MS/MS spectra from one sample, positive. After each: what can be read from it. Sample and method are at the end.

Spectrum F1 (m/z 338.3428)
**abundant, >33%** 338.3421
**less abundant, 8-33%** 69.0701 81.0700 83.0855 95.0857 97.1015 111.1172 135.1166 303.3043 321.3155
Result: Ion formula C22H44NO+; adduct and structure open. May be an in-source fragment. (p = 1.00).
Peaks:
  69.0701 = C5H9+
  81.0700 = C6H9+
  83.0855 = C6H11+
  95.0857 = C7H11+
  97.1015 = C7H13+
  111.1172 = C8H15+
  135.1166 = C10H15+
  303.3043 = C22H39+
  321.3155 = C22H41O+
  338.3421 = C22H44NO+ precursor

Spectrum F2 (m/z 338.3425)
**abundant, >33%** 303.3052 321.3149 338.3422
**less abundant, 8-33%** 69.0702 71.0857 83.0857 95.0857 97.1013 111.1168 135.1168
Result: FA 22:1 amide, C22H43NO, [M+H]+ (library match). Double-bond position and branching are not determined.
Peaks:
  69.0702 = C5H9+
  71.0857 = C5H11+
  83.0857 = C6H11+
  95.0857 = C7H11+
  97.1013 = C7H13+
  111.1168 = C8H15+
  135.1168 = C10H15+
  303.3052 = C22H39+
  321.3149 = C22H41O+
  338.3422 = C22H44NO+ precursor

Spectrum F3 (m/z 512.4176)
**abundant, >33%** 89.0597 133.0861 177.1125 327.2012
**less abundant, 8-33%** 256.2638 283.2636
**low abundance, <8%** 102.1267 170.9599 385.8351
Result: Likely formula C26H54O8 ([M+NH4]+, ion C26H58NO8+). Class: Organooxygen compounds. (p = 0.94).
Candidates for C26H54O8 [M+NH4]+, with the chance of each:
  Dodecylheptaglycol, CCCCCCCCCCCCOCCOCCOCCOCCOCCOCCOCCO, p=0.30
  CCCCCCCCCCC(C)OCCOCCOCCOCCOCCOCCOCCO (in silico), p=0.05
  other, p=0.65
Peaks:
  89.0597 = C4H9O2+
  133.0861 = C6H13O3+
  177.1125 = C8H17O4+
  256.2638 = C16H34NO+
  327.2012 = C14H31O8+

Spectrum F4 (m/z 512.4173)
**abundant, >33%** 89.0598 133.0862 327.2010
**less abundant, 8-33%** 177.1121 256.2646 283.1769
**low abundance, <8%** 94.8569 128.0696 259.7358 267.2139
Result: Likely formula C26H54O8 ([M+NH4]+, ion C26H58NO8+). Class: Organooxygen compounds. (p = 0.95).
Candidates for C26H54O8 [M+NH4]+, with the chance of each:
  Dodecylheptaglycol, CCCCCCCCCCCCOCCOCCOCCOCCOCCOCCOCCO, p=0.30
  CCCCCCCCCCC(C)OCCOCCOCCOCCOCCOCCOCCO (in silico), p=0.05
  other, p=0.65
Peaks:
  89.0598 = C4H9O2+
  133.0862 = C6H13O3+
  177.1121 = C8H17O4+
  256.2646 = C16H34NO+
  327.2010 = C14H31O8+

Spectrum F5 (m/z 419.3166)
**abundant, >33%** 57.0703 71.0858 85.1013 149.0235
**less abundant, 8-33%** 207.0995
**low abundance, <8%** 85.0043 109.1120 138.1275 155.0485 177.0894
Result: The ion is best explained as C26H43O4+.
Peaks:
  57.0703 = C4H9+
  71.0858 = C5H11+
  85.1013 = C6H13+
  149.0235 = C8H5O3+

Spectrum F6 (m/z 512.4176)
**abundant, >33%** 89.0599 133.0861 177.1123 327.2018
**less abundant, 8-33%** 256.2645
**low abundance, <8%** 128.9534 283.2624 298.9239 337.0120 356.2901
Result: Likely formula C26H54O8 ([M+NH4]+, ion C26H58NO8+). (p = 0.94).
Candidates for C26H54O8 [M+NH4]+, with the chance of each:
  Dodecylheptaglycol, CCCCCCCCCCCCOCCOCCOCCOCCOCCOCCOCCO, p=0.30
  CCCCCCCCCCC(C)OCCOCCOCCOCCOCCOCCOCCO (in silico), p=0.05
  other, p=0.65
Peaks:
  89.0599 = C4H9O2+
  133.0861 = C6H13O3+
  177.1123 = C8H17O4+
  256.2645 = C16H34NO+
  327.2018 = C14H31O8+

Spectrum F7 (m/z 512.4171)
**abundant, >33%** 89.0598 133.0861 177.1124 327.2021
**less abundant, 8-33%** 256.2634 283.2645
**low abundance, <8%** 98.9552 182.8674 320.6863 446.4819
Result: Likely formula C26H54O8 ([M+NH4]+, ion C26H58NO8+). Class: Organooxygen compounds. (p = 0.94).
Candidates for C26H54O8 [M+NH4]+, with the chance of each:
  Dodecylheptaglycol, CCCCCCCCCCCCOCCOCCOCCOCCOCCOCCOCCO, p=0.30
  CCCCCCCCCCC(C)OCCOCCOCCOCCOCCOCCOCCO (in silico), p=0.05
  other, p=0.65
Peaks:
  89.0598 = C4H9O2+
  133.0861 = C6H13O3+
  177.1124 = C8H17O4+
  256.2634 = C16H34NO+
  327.2021 = C14H31O8+

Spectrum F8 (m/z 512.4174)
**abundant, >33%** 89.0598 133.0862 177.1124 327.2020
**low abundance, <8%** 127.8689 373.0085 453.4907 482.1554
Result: Likely formula C26H54O8 ([M+NH4]+, ion C26H58NO8+). (p = 0.95).
Candidates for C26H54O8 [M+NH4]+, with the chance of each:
  Dodecylheptaglycol, CCCCCCCCCCCCOCCOCCOCCOCCOCCOCCOCCO, p=0.30
  CCCCCCCCCCC(C)OCCOCCOCCOCCOCCOCCOCCO (in silico), p=0.05
  other, p=0.65
Peaks:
  89.0598 = C4H9O2+
  133.0862 = C6H13O3+
  177.1124 = C8H17O4+
  327.2020 = C14H31O8+

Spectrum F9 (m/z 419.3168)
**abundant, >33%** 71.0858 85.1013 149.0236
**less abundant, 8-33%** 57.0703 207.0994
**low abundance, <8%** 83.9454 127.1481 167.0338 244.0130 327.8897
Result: Level 4: C26H42O4 | [M+H]+.
Peaks:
  57.0703 = C4H9+
  71.0858 = C5H11+
  85.1013 = C6H13+
  149.0236 = C8H5O3+
  167.0338 = C8H7O4+

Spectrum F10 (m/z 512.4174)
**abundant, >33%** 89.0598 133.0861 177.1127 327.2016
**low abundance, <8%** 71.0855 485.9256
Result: Likely formula C26H54O8 ([M+NH4]+, ion C26H58NO8+). Class: Organooxygen compounds. (p = 0.96).
Candidates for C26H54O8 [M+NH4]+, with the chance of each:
  Dodecylheptaglycol, CCCCCCCCCCCCOCCOCCOCCOCCOCCOCCOCCO, p=0.30
  CCCCCCCCCCC(C)OCCOCCOCCOCCOCCOCCOCCO (in silico), p=0.05
  other, p=0.65
Peaks:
  71.0855 = C5H11+
  89.0598 = C4H9O2+
  133.0861 = C6H13O3+
  177.1127 = C8H17O4+
  327.2016 = C14H31O8+

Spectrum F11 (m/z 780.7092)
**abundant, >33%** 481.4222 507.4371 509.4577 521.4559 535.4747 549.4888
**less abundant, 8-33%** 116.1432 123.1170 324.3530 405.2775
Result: Ion formula C48H94NO6+; adduct and structure open. (p = 1.00).
Peaks:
  123.1170 = C9H15+
  509.4577 = C32H61O4+
  521.4559 = C33H61O4+
  535.4747 = C34H63O4+
  549.4888 = C35H65O4+

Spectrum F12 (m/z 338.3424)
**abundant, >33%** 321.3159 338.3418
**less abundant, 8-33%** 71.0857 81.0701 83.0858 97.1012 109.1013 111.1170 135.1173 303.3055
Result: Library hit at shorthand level: FA 22:1 amide | C22H43NO | [M+H]+.
Peaks:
  71.0857 = C5H11+
  81.0701 = C6H9+
  83.0858 = C6H11+
  97.1012 = C7H13+
  109.1013 = C8H13+
  111.1170 = C8H15+
  135.1173 = C10H15+
  303.3055 = C22H39+
  321.3159 = C22H41O+
  338.3418 = C22H44NO+ precursor

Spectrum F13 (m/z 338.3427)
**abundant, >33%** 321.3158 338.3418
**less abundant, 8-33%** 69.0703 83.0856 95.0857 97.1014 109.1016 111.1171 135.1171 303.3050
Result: C22H43NO, seen as [M+H]+: FA 22:1 amide.
Peaks:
  69.0703 = C5H9+
  83.0856 = C6H11+
  95.0857 = C7H11+
  97.1014 = C7H13+
  109.1016 = C8H13+
  111.1171 = C8H15+
  135.1171 = C10H15+
  303.3050 = C22H39+
  321.3158 = C22H41O+
  338.3418 = C22H44NO+ precursor

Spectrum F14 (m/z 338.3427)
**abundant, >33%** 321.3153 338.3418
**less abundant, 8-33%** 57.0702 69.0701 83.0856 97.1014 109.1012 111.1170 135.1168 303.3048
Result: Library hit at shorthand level: FA 22:1 amide | C22H43NO | [M+H]+.
Peaks:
  57.0702 = C4H9+
  69.0701 = C5H9+
  83.0856 = C6H11+
  97.1014 = C7H13+
  109.1012 = C8H13+
  111.1170 = C8H15+
  135.1168 = C10H15+
  303.3048 = C22H39+
  321.3153 = C22H41O+
  338.3418 = C22H44NO+ precursor

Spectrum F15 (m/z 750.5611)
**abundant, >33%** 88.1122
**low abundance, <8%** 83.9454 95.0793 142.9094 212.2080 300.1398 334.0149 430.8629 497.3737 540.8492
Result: Not annotated.

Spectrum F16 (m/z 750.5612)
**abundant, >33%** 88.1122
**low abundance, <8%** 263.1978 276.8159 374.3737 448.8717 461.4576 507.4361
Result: Unassigned.

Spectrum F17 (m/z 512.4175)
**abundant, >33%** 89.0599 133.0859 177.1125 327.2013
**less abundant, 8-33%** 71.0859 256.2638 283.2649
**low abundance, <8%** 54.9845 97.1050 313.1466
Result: Likely formula C26H54O8 ([M+NH4]+, ion C26H58NO8+). (p = 0.95).
Candidates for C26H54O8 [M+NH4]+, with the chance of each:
  Dodecylheptaglycol, CCCCCCCCCCCCOCCOCCOCCOCCOCCOCCOCCO, p=0.30
  CCCCCCCCCCC(C)OCCOCCOCCOCCOCCOCCOCCO (in silico), p=0.05
  other, p=0.65
Peaks:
  71.0859 = C5H11+
  89.0599 = C4H9O2+
  133.0859 = C6H13O3+
  177.1125 = C8H17O4+
  256.2638 = C16H34NO+
  327.2013 = C14H31O8+

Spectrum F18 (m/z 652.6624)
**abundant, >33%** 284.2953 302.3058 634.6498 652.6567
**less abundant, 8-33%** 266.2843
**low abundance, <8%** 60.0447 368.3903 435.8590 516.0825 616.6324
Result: [M+H]+ of Cer 42:0;O2, C42H85NO3; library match, given at the level the spectrum supports.
Peaks:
  266.2843 = C18H36N+
  284.2953 = C18H38NO+
  302.3058 = C18H40NO2+
  368.3903 = C24H50NO+
  634.6498 = C42H84NO2+
  652.6567 = C42H86NO3+ precursor

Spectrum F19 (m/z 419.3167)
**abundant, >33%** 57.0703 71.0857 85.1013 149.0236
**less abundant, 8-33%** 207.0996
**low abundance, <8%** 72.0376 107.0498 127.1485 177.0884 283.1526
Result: C26H43O4+ fits the precursor and fragments; [M+H]+ of C26H42O4. Structure not assigned.
Peaks:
  57.0703 = C4H9+
  71.0857 = C5H11+
  85.1013 = C6H13+
  127.1485 = C9H19+
  149.0236 = C8H5O3+

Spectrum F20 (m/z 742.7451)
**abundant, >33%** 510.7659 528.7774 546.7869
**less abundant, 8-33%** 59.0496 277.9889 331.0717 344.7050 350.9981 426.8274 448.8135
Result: Unassigned.

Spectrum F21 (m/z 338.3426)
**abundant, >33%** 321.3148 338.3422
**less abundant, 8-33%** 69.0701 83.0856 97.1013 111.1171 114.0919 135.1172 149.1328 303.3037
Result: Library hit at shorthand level: FA 22:1 amide | C22H43NO | [M+H]+.
Peaks:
  69.0701 = C5H9+
  83.0856 = C6H11+
  97.1013 = C7H13+
  111.1171 = C8H15+
  114.0919 = C6H12NO+
  135.1172 = C10H15+
  149.1328 = C11H17+
  303.3037 = C22H39+
  321.3148 = C22H41O+
  338.3422 = C22H44NO+ precursor

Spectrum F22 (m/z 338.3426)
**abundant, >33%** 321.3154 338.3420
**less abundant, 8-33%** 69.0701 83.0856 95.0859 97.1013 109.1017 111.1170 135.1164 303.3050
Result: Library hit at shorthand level: FA 22:1 amide | C22H43NO | [M+H]+.
Peaks:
  69.0701 = C5H9+
  83.0856 = C6H11+
  95.0859 = C7H11+
  97.1013 = C7H13+
  109.1017 = C8H13+
  111.1170 = C8H15+
  135.1164 = C10H15+
  303.3050 = C22H39+
  321.3154 = C22H41O+
  338.3420 = C22H44NO+ precursor

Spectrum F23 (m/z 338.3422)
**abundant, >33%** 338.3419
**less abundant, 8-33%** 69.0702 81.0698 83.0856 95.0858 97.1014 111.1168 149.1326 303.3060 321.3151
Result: FA 22:1 amide, C22H43NO, [M+H]+ (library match). Double-bond position and branching are not determined.
Peaks:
  69.0702 = C5H9+
  81.0698 = C6H9+
  83.0856 = C6H11+
  95.0858 = C7H11+
  97.1014 = C7H13+
  111.1168 = C8H15+
  149.1326 = C11H17+
  303.3060 = C22H39+
  321.3151 = C22H41O+
  338.3419 = C22H44NO+ precursor

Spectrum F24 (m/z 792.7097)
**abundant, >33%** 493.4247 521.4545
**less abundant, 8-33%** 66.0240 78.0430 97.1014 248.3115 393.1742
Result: Likely formula C49H90O6 ([M+NH4]+, ion C49H94NO6+). (p = 0.98).
Peaks:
  97.1014 = C7H13+
  493.4247 = C31H57O4+
  521.4545 = C33H61O4+

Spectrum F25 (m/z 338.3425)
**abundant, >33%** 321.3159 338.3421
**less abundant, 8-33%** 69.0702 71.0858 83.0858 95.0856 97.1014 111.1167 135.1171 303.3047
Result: Lipid FA 22:1 amide (C22H43NO, [M+H]+), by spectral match.
Peaks:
  69.0702 = C5H9+
  71.0858 = C5H11+
  83.0858 = C6H11+
  95.0856 = C7H11+
  97.1014 = C7H13+
  111.1167 = C8H15+
  135.1171 = C10H15+
  303.3047 = C22H39+
  321.3159 = C22H41O+
  338.3421 = C22H44NO+ precursor

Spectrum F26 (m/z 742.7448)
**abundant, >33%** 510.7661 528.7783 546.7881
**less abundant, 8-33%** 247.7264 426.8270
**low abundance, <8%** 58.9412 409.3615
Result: Unassigned.

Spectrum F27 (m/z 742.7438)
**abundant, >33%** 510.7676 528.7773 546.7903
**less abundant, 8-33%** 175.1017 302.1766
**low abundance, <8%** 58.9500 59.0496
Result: Unassigned.

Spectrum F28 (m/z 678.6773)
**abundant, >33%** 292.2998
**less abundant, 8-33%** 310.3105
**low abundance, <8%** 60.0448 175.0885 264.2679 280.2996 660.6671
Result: Likely formula C44H87NO3 ([M+H]+, ion C44H88NO3+). Class: Sphingolipids. (p = 0.98).
Peaks:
  60.0448 = C2H6NO+
  264.2679 = C18H34N+
  280.2996 = C19H38N+
  292.2998 = C20H38N+
  310.3105 = C20H40NO+
  660.6671 = C44H86NO2+

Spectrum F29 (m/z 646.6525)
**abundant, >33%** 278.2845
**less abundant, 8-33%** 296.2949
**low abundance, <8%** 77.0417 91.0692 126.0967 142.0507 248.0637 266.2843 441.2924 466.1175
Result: Likely formula C43H85NO3 ([M+H-H2O]+, ion C43H84NO2+). Class: Sphingolipids. (p = 0.95).
Peaks:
  266.2843 = C18H36N+
  278.2845 = C19H36N+
  296.2949 = C19H38NO+

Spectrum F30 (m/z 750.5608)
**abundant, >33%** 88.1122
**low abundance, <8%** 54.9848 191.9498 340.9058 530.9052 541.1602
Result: No annotation.

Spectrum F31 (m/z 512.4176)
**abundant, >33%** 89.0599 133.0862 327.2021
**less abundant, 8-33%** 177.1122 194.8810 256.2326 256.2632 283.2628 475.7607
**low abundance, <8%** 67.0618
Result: Likely formula C26H54O8 ([M+NH4]+, ion C26H58NO8+). Class: Organooxygen compounds. (p = 0.94).
Candidates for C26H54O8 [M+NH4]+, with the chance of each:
  Dodecylheptaglycol, CCCCCCCCCCCCOCCOCCOCCOCCOCCOCCOCCO, p=0.30
  CCCCCCCCCCC(C)OCCOCCOCCOCCOCCOCCOCCO (in silico), p=0.05
  other, p=0.65
Peaks:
  89.0599 = C4H9O2+
  133.0862 = C6H13O3+
  177.1122 = C8H17O4+
  256.2632 = C16H34NO+
  327.2021 = C14H31O8+

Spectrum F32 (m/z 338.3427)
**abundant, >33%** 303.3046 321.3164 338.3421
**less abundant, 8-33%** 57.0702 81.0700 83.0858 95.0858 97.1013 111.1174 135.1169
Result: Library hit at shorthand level: FA 22:1 amide | C22H43NO | [M+H]+.
Peaks:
  57.0702 = C4H9+
  81.0700 = C6H9+
  83.0858 = C6H11+
  95.0858 = C7H11+
  97.1013 = C7H13+
  111.1174 = C8H15+
  135.1169 = C10H15+
  303.3046 = C22H39+
  321.3164 = C22H41O+
  338.3421 = C22H44NO+ precursor

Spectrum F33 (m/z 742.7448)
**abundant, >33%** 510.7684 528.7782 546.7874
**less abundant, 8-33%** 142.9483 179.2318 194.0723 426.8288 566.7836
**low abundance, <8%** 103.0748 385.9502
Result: No confident match or formula.

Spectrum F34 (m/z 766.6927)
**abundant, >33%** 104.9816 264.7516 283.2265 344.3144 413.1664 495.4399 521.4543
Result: triacylglycerol; TG 44:1; C47H88O6; [M+NH4]+.
Peaks:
  104.9816 = C2HO5+
  283.2265 = C17H31O3+
  495.4399 = C31H59O4+

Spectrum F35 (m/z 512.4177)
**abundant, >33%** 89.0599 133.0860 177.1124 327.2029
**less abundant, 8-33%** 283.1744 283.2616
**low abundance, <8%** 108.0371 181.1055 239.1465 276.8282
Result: Likely formula C26H54O8 ([M+NH4]+, ion C26H58NO8+). (p = 0.95).
Candidates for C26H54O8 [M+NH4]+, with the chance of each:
  Dodecylheptaglycol, CCCCCCCCCCCCOCCOCCOCCOCCOCCOCCOCCO, p=0.30
  CCCCCCCCCCC(C)OCCOCCOCCOCCOCCOCCOCCO (in silico), p=0.05
  other, p=0.65
Peaks:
  89.0599 = C4H9O2+
  133.0860 = C6H13O3+
  177.1124 = C8H17O4+
  283.1744 = C12H27O7+
  327.2029 = C14H31O8+

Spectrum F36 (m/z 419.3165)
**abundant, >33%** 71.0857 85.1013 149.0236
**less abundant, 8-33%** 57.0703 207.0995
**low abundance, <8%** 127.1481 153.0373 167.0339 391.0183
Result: Formula only (level 4): ion C26H43O4+; adduct uncertain.
Peaks:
  57.0703 = C4H9+
  71.0857 = C5H11+
  85.1013 = C6H13+
  127.1481 = C9H19+
  149.0236 = C8H5O3+

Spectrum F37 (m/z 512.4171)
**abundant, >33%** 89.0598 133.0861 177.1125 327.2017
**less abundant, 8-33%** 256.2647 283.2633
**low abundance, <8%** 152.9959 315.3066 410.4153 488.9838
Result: Likely formula C26H54O8 ([M+NH4]+, ion C26H58NO8+). Class: Organooxygen compounds. (p = 0.95).
Candidates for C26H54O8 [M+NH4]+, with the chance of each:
  Dodecylheptaglycol, CCCCCCCCCCCCOCCOCCOCCOCCOCCOCCOCCO, p=0.30
  CCCCCCCCCCC(C)OCCOCCOCCOCCOCCOCCOCCO (in silico), p=0.05
  other, p=0.65
Peaks:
  89.0598 = C4H9O2+
  133.0861 = C6H13O3+
  177.1125 = C8H17O4+
  256.2647 = C16H34NO+
  327.2017 = C14H31O8+

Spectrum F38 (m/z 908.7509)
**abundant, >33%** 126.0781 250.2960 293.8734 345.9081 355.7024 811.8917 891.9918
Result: Not annotated.

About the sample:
Organism: Homo sapiens
Acquired on: Thermo Q Exactive Orbitrap
Material: LNCaP AI cells
Method: positive polarity, reversed-phase C18
Strain: LNCaP AI
Extract: butanol-methanol (1:1)
Sample: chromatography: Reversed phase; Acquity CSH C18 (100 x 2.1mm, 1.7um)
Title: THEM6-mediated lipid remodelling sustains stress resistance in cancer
